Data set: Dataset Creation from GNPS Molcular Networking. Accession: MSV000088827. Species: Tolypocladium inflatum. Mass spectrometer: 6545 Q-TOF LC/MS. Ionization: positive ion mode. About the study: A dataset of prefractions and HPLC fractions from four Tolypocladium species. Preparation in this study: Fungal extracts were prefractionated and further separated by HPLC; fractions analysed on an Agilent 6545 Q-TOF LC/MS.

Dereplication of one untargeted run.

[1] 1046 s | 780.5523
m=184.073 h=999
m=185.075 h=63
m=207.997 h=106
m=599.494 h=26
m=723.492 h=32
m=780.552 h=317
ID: phosphatidylcholine; PC 36:5; C44H78NO8P; [M+H]+.

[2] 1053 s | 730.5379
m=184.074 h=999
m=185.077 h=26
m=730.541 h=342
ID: [M+H]+ of PC 32:2, C40H76NO8P (rule-based lipid annotation). Only the total of carbons and double bonds is known.

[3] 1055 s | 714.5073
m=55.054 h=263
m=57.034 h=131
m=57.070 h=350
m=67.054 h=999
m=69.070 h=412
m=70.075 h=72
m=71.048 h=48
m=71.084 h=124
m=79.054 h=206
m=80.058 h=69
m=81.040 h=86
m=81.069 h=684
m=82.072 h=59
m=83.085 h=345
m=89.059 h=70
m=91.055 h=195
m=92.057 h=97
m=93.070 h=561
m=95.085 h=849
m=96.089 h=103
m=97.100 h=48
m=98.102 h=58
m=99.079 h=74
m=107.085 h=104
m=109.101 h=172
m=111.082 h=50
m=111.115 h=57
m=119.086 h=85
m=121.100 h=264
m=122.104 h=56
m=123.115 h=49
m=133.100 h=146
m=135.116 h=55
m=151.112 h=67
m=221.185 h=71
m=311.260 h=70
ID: Assigned ions: 95.085 C7H11+, 93.070 C7H9+, 81.069 C6H9+, 67.054 C5H7+. The ion is C39H73NO8P+. Likely class: Glycerophospholipids. Confidence 1.00.

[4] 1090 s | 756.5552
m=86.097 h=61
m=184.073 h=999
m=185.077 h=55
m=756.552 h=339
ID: Peaks explained: 184.073 C5H15NO4P+, 86.097 C5H12N+. PC 34:3, C42H78NO8P, [M+H]+; phosphatidylcholine by its class-specific fragments. Only the total of carbons and double bonds is known.

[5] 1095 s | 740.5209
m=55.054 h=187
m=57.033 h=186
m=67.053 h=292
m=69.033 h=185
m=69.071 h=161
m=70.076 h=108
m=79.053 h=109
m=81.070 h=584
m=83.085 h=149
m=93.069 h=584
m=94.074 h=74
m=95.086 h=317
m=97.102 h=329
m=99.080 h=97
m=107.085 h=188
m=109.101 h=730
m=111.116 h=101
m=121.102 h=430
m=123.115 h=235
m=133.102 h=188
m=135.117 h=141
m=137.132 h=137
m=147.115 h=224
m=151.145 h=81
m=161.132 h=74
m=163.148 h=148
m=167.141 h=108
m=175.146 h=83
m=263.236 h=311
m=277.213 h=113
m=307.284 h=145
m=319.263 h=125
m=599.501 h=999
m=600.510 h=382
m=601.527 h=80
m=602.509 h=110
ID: Fragment formulas: 109.101 C8H13+, 81.070 C6H9+. Level 3: PE 36:4 | C41H74NO8P | [M+H]+. Sum composition; the individual chains are not resolved.

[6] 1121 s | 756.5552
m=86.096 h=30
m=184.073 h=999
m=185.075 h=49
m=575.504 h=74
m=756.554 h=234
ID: Main product ions: 575.504 C37H67O4+, 184.073 C5H15NO4P+. PC 34:3, C42H78NO8P, [M+H]+; phosphatidylcholine by its class-specific fragments. Sum composition; the individual chains are not resolved.

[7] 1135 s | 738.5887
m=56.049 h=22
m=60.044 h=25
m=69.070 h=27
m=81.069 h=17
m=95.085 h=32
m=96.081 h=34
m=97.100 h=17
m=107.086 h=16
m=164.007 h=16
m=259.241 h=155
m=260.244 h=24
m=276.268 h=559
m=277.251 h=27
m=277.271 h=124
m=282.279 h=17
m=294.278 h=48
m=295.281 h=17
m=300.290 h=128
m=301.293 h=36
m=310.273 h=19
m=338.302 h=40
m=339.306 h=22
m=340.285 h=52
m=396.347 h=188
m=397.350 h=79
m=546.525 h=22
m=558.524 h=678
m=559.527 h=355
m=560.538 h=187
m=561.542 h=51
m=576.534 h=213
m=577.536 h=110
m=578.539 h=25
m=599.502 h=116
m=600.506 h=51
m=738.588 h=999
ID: Fragment formulas: 576.534 C37H70NO3+, 558.524 C37H68NO2+, 396.347 C24H46NO3+, 300.290 C18H38NO2+, 276.268 C19H34N+, 259.241 C19H31+. The ion is C43H80NO8+. Likely class: Sphingolipids. Confidence 0.98.

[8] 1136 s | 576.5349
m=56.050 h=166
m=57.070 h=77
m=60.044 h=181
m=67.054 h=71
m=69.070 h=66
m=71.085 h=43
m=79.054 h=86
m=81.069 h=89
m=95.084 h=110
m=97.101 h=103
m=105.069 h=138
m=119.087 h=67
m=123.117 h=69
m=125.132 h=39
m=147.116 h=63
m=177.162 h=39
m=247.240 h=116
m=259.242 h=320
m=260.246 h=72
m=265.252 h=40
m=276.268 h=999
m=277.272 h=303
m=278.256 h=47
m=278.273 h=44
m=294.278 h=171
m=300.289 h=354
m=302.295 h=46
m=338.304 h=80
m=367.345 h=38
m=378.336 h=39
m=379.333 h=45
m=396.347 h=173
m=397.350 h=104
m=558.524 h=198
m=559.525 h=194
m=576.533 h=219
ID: Assigned ions: 300.289 C18H38NO2+, 276.268 C19H34N+, 259.242 C19H31+. The ion is C37H70NO3+. Confidence 0.97.

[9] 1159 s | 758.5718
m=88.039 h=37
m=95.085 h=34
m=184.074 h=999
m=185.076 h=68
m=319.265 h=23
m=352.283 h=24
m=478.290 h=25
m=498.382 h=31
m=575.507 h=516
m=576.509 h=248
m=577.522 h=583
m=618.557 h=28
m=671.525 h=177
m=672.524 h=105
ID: PC 34:2, C42H80NO8P, [M+H]+; phosphatidylcholine by its class-specific fragments. Only the total of carbons and double bonds is known.

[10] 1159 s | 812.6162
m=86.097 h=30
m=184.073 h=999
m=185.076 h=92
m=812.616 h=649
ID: PC 38:3, C46H86NO8P, [M+H]+; phosphatidylcholine by its class-specific fragments. Only the total of carbons and double bonds is known.

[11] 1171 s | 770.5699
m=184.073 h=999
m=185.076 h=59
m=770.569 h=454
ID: C43H81NO8P+; most likely C43H80NO8P as [M+H]+. No structure assigned. Confidence 0.96.

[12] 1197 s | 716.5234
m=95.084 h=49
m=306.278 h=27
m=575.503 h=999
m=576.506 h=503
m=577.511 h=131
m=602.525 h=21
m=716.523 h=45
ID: [M+H]+ of PE 34:2, C39H74NO8P (rule-based lipid annotation). Sum composition; the individual chains are not resolved.
